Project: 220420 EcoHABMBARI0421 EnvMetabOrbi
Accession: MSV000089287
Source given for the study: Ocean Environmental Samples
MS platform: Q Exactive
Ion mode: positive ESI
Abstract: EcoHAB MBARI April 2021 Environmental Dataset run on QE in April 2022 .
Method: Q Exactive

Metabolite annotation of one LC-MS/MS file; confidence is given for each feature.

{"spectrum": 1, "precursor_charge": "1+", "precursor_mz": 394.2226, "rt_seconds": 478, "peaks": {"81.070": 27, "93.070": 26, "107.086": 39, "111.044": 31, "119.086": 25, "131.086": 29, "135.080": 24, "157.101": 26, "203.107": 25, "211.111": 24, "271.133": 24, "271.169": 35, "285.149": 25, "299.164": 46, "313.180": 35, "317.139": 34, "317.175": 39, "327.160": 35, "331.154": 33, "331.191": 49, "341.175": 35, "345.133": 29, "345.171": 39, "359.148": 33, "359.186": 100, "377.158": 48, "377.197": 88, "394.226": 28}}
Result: Ion C21H32NO6+, likely [M+NH4]+ of C21H28O6; structure open.
Peaks: 81.070 C6H9+; 93.070 C7H9+; 107.086 C8H11+; 111.044 C6H7O2+; 119.086 C9H11+; 131.086 C10H11+; 135.080 C9H11O+; 157.101 C12H13+; 203.107 C13H15O2+; 211.111 C15H15O+; 271.169 C18H23O2+; 285.149 C18H21O3+; 299.164 C19H23O3+ (C2H9NO3 lost); 313.180 C20H25O3+ (CH7NO3 lost); 317.139 C18H21O5+ (C3H11NO lost); 317.175 C19H25O4+ (C2H7NO2 lost); 327.160 C20H23O4+ (CH9NO2 lost); 331.154 C19H23O5+ (C2H9NO lost); 331.191 C20H27O4+ (CH5NO2 lost); 341.175 C21H25O4+ (2 H2O + NH3 lost); 345.171 C20H25O5+ (CH7NO lost); 359.186 C21H27O5+ (H2O + NH3 lost); 377.197 C21H29O6+ (NH3 lost); 394.226 C21H32NO6+ precursor

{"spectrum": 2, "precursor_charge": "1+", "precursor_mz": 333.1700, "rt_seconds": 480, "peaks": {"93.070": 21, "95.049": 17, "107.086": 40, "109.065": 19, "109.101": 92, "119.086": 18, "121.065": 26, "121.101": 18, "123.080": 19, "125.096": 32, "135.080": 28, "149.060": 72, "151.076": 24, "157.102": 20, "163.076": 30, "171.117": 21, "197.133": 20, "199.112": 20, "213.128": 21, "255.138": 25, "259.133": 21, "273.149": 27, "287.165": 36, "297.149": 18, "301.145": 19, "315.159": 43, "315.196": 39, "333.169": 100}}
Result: Ion formula C19H25O5+; adduct and structure open.
Peaks: 93.070 C7H9+; 95.049 C6H7O+; 107.086 C8H11+; 109.065 C7H9O+; 109.101 C8H13+; 119.086 C9H11+; 121.065 C8H9O+; 121.101 C9H13+; 123.080 C8H11O+; 125.096 C8H13O+; 135.080 C9H11O+; 149.060 C9H9O2+; 151.076 C9H11O2+; 157.102 C12H13+; 163.076 C10H11O2+; 171.117 C13H15+; 197.133 C15H17+; 199.112 C14H15O+; 213.128 C15H17O+; 255.138 C17H19O2+ (C2H6O3 lost); 259.133 C16H19O3+ (C3H6O2 lost); 273.149 C17H21O3+ (C2H4O2 lost); 287.165 C18H23O3+ (CH2O2 lost); 297.149 C19H21O3+ (2 H2O lost); 301.145 C18H21O4+ (CH4O lost); 315.159 C19H23O4+ (H2O lost); 333.169 C19H25O5+ precursor

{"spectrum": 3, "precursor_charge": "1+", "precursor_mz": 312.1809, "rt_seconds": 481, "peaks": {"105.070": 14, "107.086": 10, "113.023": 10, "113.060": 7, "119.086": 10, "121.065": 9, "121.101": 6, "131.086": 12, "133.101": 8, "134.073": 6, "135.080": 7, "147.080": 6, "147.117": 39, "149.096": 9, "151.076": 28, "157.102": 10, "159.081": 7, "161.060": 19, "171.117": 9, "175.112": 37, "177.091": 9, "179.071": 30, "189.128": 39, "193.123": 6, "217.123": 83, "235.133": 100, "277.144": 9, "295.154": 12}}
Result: Ion formula C16H26NO5+; adduct and structure open.
Peaks: 105.070 C8H9+; 107.086 C8H11+; 113.023 C5H5O3+; 113.060 C6H9O2+; 119.086 C9H11+; 121.065 C8H9O+; 121.101 C9H13+; 131.086 C10H11+; 133.101 C10H13+; 135.080 C9H11O+; 147.080 C10H11O+; 147.117 C11H15+; 149.096 C10H13O+; 151.076 C9H11O2+; 157.102 C12H13+; 159.081 C11H11O+; 161.060 C10H9O2+; 171.117 C13H15+; 175.112 C12H15O+; 177.091 C11H13O2+; 179.071 C10H11O3+; 189.128 C13H17O+; 193.123 C12H17O2+; 217.123 C14H17O2+ (C2H9NO3 lost); 235.133 C14H19O3+ (C2H7NO2 lost); 277.144 C16H21O4+ (H2O + NH3 lost); 295.154 C16H23O5+ (NH3 lost)

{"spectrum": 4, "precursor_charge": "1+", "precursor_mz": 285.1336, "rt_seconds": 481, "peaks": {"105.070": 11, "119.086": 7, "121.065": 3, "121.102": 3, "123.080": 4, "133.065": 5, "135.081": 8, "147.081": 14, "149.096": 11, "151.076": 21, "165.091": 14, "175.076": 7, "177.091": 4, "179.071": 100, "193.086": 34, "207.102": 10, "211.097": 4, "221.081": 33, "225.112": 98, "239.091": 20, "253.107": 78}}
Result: Ion C14H21O6+, likely [M+H]+ of C14H20O6; structure open.
Peaks: 105.070 C8H9+; 119.086 C9H11+; 123.080 C8H11O+; 133.065 C9H9O+; 135.081 C9H11O+; 147.081 C10H11O+; 149.096 C10H13O+; 151.076 C9H11O2+; 165.091 C10H13O2+; 175.076 C11H11O2+; 177.091 C11H13O2+; 179.071 C10H11O3+; 193.086 C11H13O3+ (C3H8O3 lost); 207.102 C12H15O3+ (C2H6O3 lost); 221.081 C12H13O4+ (C2H8O2 lost); 225.112 C12H17O4+ (C2H4O2 lost); 239.091 C12H15O5+ (C2H6O lost); 253.107 C13H17O5+ (CH4O lost)

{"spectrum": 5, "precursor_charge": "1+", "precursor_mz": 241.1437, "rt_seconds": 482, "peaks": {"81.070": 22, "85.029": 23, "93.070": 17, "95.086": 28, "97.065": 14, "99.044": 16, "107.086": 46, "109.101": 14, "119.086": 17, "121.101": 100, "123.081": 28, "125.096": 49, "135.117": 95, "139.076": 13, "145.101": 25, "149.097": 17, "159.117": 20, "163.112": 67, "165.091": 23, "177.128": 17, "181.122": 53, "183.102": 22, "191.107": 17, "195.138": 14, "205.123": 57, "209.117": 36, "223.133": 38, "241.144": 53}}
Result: Ion C13H21O4+, likely [M+H]+ of C13H20O4; structure open.
Peaks: 81.070 C6H9+; 85.029 C4H5O2+; 93.070 C7H9+; 95.086 C7H11+; 97.065 C6H9O+; 99.044 C5H7O2+; 107.086 C8H11+; 109.101 C8H13+; 119.086 C9H11+; 121.101 C9H13+; 123.081 C8H11O+; 125.096 C8H13O+; 135.117 C10H15+; 139.076 C8H11O2+; 145.101 C11H13+ (C2H8O4 lost); 149.097 C10H13O+ (C3H8O3 lost); 159.117 C12H15+ (CH6O4 lost); 163.112 C11H15O+ (C2H6O3 lost); 165.091 C10H13O2+ (C3H8O2 lost); 177.128 C12H17O+ (CH2O2 + H2O lost); 181.122 C11H17O2+ (C2H4O2 lost); 183.102 C10H15O3+ (C3H6O lost); 191.107 C12H15O2+ (CH6O2 lost); 195.138 C12H19O2+ (CH2O2 lost); 205.123 C13H17O2+ (2 H2O lost); 209.117 C12H17O3+ (CH4O lost); 223.133 C13H19O3+ (H2O lost); 241.144 C13H21O4+ precursor

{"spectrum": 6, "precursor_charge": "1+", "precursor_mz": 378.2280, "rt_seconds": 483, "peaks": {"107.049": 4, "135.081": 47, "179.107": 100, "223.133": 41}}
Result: Ion formula C21H32NO5+; adduct and structure open.
Peaks: 135.081 C9H11O+; 179.107 C11H15O2+; 223.133 C13H19O3+

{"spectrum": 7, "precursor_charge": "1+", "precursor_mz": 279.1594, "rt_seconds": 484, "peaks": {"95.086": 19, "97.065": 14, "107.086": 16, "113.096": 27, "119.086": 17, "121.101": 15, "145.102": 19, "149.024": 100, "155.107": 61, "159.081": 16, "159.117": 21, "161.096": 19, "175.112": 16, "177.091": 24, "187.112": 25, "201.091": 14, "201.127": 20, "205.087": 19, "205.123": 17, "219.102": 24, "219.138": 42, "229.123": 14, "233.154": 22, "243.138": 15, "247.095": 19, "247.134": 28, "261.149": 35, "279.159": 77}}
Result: Ion C16H23O4+, likely [M+H]+ of C16H22O4; structure open.
Peaks: 95.086 C7H11+; 97.065 C6H9O+; 107.086 C8H11+; 113.096 C7H13O+; 119.086 C9H11+; 121.101 C9H13+; 145.102 C11H13+; 149.024 C8H5O3+; 155.107 C9H15O2+; 159.081 C11H11O+; 159.117 C12H15+; 161.096 C11H13O+; 175.112 C12H15O+; 177.091 C11H13O2+; 187.112 C13H15O+ (C3H8O3 lost); 201.091 C13H13O2+ (C3H10O2 lost); 201.127 C14H17O+ (C2H6O3 lost); 205.087 C12H13O3+ (C4H10O lost); 205.123 C13H17O2+ (C3H6O2 lost); 219.102 C13H15O3+ (C3H8O lost); 219.138 C14H19O2+ (C2H4O2 lost); 229.123 C15H17O2+ (CH6O2 lost); 233.154 C15H21O2+ (CH2O2 lost); 243.138 C16H19O2+ (2 H2O lost); 247.134 C15H19O3+ (CH4O lost); 261.149 C16H21O3+ (H2O lost); 279.159 C16H23O4+ precursor

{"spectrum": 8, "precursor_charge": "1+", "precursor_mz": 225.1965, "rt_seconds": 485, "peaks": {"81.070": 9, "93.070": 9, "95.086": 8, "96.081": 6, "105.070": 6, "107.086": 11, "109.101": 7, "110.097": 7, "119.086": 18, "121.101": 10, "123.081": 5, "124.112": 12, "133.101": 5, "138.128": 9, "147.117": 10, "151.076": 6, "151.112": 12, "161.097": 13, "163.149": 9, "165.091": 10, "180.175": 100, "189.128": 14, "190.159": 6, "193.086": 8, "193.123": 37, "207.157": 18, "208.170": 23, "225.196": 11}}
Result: Ion formula C13H25N2O+; adduct and structure open.
Peaks: 81.070 C6H9+; 93.070 C7H9+; 95.086 C7H11+; 96.081 C6H10N+; 105.070 C8H9+; 107.086 C8H11+; 109.101 C8H13+; 110.097 C7H12N+; 119.086 C9H11+; 121.101 C9H13+; 123.081 C8H11O+; 124.112 C8H14N+; 133.101 C10H13+ (C3H12N2O lost); 138.128 C9H16N+ (C4H9NO lost); 147.117 C11H15+ (C2H10N2O lost); 151.112 C10H15O+ (C3H10N2 lost); 163.149 C12H19+ (CH6N2O lost); 180.175 C12H22N+ (CH3NO lost); 190.159 C13H20N+ (H2O + NH3 lost); 208.170 C13H22NO+ (NH3 lost); 225.196 C13H25N2O+ precursor

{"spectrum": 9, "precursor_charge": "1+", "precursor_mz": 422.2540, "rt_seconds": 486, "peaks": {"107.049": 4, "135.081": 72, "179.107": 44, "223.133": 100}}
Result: Ion formula C23H36NO6+; adduct and structure open.
Peaks: 107.049 C7H7O+; 135.081 C9H11O+; 179.107 C11H15O2+; 223.133 C13H19O3+

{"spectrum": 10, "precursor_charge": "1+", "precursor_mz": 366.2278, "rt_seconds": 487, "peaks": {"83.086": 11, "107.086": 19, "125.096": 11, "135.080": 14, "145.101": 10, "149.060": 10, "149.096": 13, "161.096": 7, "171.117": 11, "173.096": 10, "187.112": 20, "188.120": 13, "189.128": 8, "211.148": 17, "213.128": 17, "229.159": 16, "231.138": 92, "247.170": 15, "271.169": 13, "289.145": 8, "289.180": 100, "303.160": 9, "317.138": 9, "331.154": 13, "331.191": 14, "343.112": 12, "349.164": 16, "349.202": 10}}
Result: Ion C20H32NO5+, likely [M+NH4]+ of C20H28O5; structure open.
Peaks: 83.086 C6H11+; 107.086 C8H11+; 125.096 C8H13O+; 135.080 C9H11O+; 145.101 C11H13+; 149.060 C9H9O2+; 149.096 C10H13O+; 161.096 C11H13O+; 171.117 C13H15+; 173.096 C12H13O+; 187.112 C13H15O+; 188.120 C13H16O+•; 189.128 C13H17O+; 229.159 C16H21O+; 231.138 C15H19O2+; 247.170 C16H23O2+; 271.169 C18H23O2+ (C2H9NO3 lost); 289.180 C18H25O3+ (C2H7NO2 lost); 303.160 C18H23O4+ (C2H9NO lost); 331.191 C20H27O4+ (H2O + NH3 lost); 349.202 C20H29O5+ (NH3 lost)

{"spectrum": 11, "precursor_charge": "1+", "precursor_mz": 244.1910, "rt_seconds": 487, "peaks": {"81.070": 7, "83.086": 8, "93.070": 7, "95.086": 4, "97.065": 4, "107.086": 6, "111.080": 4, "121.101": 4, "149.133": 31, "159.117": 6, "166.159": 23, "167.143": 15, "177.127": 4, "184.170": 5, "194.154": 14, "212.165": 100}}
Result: Ion formula C13H26NO3+; adduct and structure open.
Peaks: 81.070 C6H9+; 83.086 C6H11+; 93.070 C7H9+; 107.086 C8H11+; 121.101 C9H13+; 149.133 C11H17+ (C2H9NO3 lost); 159.117 C12H15+ (CH11NO3 lost); 166.159 C11H20N+ (C2H6O3 lost); 167.143 C11H19O+ (C2H7NO2 lost); 177.127 C12H17O+ (CH9NO2 lost); 184.170 C11H22NO+ (C2H4O2 lost); 194.154 C12H20NO+ (CH6O2 lost); 212.165 C12H22NO2+ (CH4O lost)

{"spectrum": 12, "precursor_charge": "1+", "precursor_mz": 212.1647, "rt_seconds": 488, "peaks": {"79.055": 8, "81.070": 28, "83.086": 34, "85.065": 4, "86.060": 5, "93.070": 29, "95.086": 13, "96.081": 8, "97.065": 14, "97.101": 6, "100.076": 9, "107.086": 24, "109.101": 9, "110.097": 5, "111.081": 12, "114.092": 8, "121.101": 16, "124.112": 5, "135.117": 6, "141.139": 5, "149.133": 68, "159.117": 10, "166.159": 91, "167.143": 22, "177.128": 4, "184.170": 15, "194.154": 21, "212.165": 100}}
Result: Ion formula C12H22NO2+; adduct and structure open.
Peaks: 79.055 C6H7+; 81.070 C6H9+; 83.086 C6H11+; 85.065 C5H9O+; 86.060 C4H8NO+; 93.070 C7H9+; 95.086 C7H11+; 96.081 C6H10N+; 97.065 C6H9O+; 97.101 C7H13+; 100.076 C5H10NO+; 107.086 C8H11+; 109.101 C8H13+; 110.097 C7H12N+; 111.081 C7H11O+; 114.092 C6H12NO+ (C6H10O lost); 121.101 C9H13+ (C3H9NO2 lost); 124.112 C8H14N+ (C4H8O2 lost); 135.117 C10H15+ (C2H7NO2 lost); 149.133 C11H17+ (CH5NO2 lost); 159.117 C12H15+ (2 H2O + NH3 lost); 166.159 C11H20N+ (CH2O2 lost); 167.143 C11H19O+ (CH3NO lost); 177.128 C12H17O+ (H2O + NH3 lost); 184.170 C11H22NO+ (CO lost); 194.154 C12H20NO+ (H2O lost); 212.165 C12H22NO2+ precursor

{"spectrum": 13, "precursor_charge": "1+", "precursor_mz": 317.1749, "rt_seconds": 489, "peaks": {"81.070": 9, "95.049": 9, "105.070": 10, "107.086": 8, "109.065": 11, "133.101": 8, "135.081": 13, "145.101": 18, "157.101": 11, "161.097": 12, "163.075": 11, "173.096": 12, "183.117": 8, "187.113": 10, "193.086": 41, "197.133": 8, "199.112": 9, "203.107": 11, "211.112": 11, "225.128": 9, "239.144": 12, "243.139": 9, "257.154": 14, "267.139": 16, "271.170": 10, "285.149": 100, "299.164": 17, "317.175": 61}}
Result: Ion formula C19H25O4+; adduct and structure open.
Peaks: 81.070 C6H9+; 95.049 C6H7O+; 105.070 C8H9+; 107.086 C8H11+; 109.065 C7H9O+; 133.101 C10H13+; 135.081 C9H11O+; 145.101 C11H13+; 157.101 C12H13+; 161.097 C11H13O+; 163.075 C10H11O2+; 173.096 C12H13O+; 183.117 C14H15+; 187.113 C13H15O+; 193.086 C11H13O3+; 197.133 C15H17+; 199.112 C14H15O+; 203.107 C13H15O2+; 211.112 C15H15O+; 225.128 C16H17O+ (C3H8O3 lost); 239.144 C17H19O+ (C2H6O3 lost); 243.139 C16H19O2+ (C3H6O2 lost); 257.154 C17H21O2+ (C2H4O2 lost); 267.139 C18H19O2+ (CH6O2 lost); 271.170 C18H23O2+ (CH2O2 lost); 285.149 C18H21O3+ (CH4O lost); 299.164 C19H23O3+ (H2O lost); 317.175 C19H25O4+ precursor

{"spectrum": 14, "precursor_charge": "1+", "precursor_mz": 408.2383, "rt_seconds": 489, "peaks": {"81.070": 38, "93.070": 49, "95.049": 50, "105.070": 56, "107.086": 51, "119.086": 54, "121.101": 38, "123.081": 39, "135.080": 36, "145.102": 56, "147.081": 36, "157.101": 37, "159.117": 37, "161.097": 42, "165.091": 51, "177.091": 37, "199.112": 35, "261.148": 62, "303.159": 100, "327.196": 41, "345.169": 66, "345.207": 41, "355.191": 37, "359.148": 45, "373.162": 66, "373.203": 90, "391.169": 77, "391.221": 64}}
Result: Ion C22H34NO6+, likely [M+NH4]+ of C22H30O6; structure open.
Peaks: 81.070 C6H9+; 93.070 C7H9+; 95.049 C6H7O+; 105.070 C8H9+; 107.086 C8H11+; 119.086 C9H11+; 121.101 C9H13+; 123.081 C8H11O+; 135.080 C9H11O+; 145.102 C11H13+; 147.081 C10H11O+; 157.101 C12H13+; 159.117 C12H15+; 161.097 C11H13O+; 165.091 C10H13O2+; 177.091 C11H13O2+; 199.112 C14H15O+; 303.159 C18H23O4+; 327.196 C21H27O3+ (CH7NO3 lost); 345.207 C21H29O4+ (CH5NO2 lost); 355.191 C22H27O4+ (2 H2O + NH3 lost)

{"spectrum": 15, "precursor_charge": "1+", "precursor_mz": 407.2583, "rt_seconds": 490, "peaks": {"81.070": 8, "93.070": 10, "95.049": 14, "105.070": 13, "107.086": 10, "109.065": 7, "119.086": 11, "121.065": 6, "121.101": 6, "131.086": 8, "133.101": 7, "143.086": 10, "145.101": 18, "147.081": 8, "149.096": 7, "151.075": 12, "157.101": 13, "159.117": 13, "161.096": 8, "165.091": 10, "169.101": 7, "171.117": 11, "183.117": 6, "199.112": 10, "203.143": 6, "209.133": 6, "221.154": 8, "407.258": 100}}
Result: Best ion formula, uncertain: C27H35O3+.
Peaks: 81.070 C6H9+; 93.070 C7H9+; 95.049 C6H7O+; 105.070 C8H9+; 107.086 C8H11+; 109.065 C7H9O+; 119.086 C9H11+; 121.065 C8H9O+; 121.101 C9H13+; 131.086 C10H11+; 133.101 C10H13+; 143.086 C11H11+; 145.101 C11H13+; 147.081 C10H11O+; 149.096 C10H13O+; 151.075 C9H11O2+; 157.101 C12H13+; 159.117 C12H15+; 161.096 C11H13O+; 165.091 C10H13O2+; 169.101 C13H13+; 171.117 C13H15+; 183.117 C14H15+; 199.112 C14H15O+; 203.143 C14H19O+; 209.133 C16H17+; 221.154 C14H21O2+; 407.258 C27H35O3+ precursor

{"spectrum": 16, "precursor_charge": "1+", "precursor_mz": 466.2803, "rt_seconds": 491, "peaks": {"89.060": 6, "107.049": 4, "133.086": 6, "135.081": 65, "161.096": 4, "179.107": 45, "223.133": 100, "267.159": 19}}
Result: Ion formula C25H40NO7+; adduct and structure open.
Peaks: 107.049 C7H7O+; 135.081 C9H11O+; 161.096 C11H13O+; 179.107 C11H15O2+; 223.133 C13H19O3+; 267.159 C15H23O4+

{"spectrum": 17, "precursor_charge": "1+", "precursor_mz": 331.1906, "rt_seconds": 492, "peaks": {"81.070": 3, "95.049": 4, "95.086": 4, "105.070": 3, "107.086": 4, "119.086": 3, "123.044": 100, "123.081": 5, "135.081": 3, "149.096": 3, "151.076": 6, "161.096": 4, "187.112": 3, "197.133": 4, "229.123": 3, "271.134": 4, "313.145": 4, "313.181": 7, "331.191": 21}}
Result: Ion formula C20H27O4+; adduct and structure open.
Peaks: 107.086 C8H11+; 123.044 C7H7O2+; 123.081 C8H11O+; 151.076 C9H11O2+; 313.181 C20H25O3+ (H2O lost); 331.191 C20H27O4+ precursor

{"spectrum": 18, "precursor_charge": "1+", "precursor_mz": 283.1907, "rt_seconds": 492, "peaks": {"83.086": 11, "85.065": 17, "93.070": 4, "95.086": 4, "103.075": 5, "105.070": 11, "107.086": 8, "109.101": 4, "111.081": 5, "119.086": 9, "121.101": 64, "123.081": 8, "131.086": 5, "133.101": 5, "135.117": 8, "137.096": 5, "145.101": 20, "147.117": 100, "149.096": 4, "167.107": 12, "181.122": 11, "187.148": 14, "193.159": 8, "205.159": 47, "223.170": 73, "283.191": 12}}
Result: Ion formula C16H27O4+; adduct and structure open.
Peaks: 83.086 C6H11+; 85.065 C5H9O+; 95.086 C7H11+; 103.075 C5H11O2+; 105.070 C8H9+; 107.086 C8H11+; 111.081 C7H11O+; 119.086 C9H11+; 121.101 C9H13+; 123.081 C8H11O+; 131.086 C10H11+; 133.101 C10H13+; 135.117 C10H15+; 137.096 C9H13O+; 145.101 C11H13+; 147.117 C11H15+; 149.096 C10H13O+; 167.107 C10H15O2+; 181.122 C11H17O2+; 187.148 C14H19+ (C2H8O4 lost); 193.159 C13H21O+ (C3H6O3 lost); 205.159 C14H21O+ (C2H6O3 lost); 223.170 C14H23O2+ (C2H4O2 lost); 283.191 C16H27O4+ precursor

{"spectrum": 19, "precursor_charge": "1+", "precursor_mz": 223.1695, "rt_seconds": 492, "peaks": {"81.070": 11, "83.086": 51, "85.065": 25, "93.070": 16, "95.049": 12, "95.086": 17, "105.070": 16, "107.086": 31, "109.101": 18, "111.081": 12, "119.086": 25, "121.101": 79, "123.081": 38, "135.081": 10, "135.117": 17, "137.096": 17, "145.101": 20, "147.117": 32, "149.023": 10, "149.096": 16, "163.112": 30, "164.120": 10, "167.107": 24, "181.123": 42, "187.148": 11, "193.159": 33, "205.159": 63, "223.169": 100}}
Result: Ion formula C14H23O2+; adduct and structure open.
Peaks: 81.070 C6H9+; 83.086 C6H11+; 85.065 C5H9O+; 93.070 C7H9+; 95.049 C6H7O+; 95.086 C7H11+; 105.070 C8H9+; 107.086 C8H11+; 109.101 C8H13+; 111.081 C7H11O+; 119.086 C9H11+; 121.101 C9H13+; 123.081 C8H11O+; 135.081 C9H11O+ (C5H12O lost); 135.117 C10H15+ (C4H8O2 lost); 137.096 C9H13O+ (C5H10O lost); 145.101 C11H13+ (C3H10O2 lost); 147.117 C11H15+ (C3H8O2 lost); 149.096 C10H13O+ (C4H10O lost); 163.112 C11H15O+ (C3H8O lost); 164.120 C11H16O+•; 167.107 C10H15O2+ (C4H8 lost); 181.123 C11H17O2+ (C3H6 lost); 187.148 C14H19+ (2 H2O lost); 193.159 C13H21O+ (CH2O lost); 205.159 C14H21O+ (H2O lost); 223.169 C14H23O2+ precursor

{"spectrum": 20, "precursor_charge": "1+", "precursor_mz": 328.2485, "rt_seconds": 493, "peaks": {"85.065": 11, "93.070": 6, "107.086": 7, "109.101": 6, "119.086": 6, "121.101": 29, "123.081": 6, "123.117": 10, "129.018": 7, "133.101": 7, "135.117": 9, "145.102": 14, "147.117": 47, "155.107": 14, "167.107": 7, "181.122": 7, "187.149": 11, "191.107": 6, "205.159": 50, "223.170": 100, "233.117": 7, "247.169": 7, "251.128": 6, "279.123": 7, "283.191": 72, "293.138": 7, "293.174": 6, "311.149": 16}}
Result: Ion C18H34NO4+, likely [M+NH4]+ of C18H30O4; structure open.
Peaks: 85.065 C5H9O+; 93.070 C7H9+; 107.086 C8H11+; 109.101 C8H13+; 119.086 C9H11+; 121.101 C9H13+; 123.081 C8H11O+; 123.117 C9H15+; 129.018 C5H5O4+; 133.101 C10H13+; 135.117 C10H15+; 145.102 C11H13+; 147.117 C11H15+; 155.107 C9H15O2+; 167.107 C10H15O2+; 181.122 C11H17O2+; 223.170 C14H23O2+; 247.169 C16H23O2+ (C2H11NO2 lost); 283.191 C16H27O4+ (C2H7N lost)
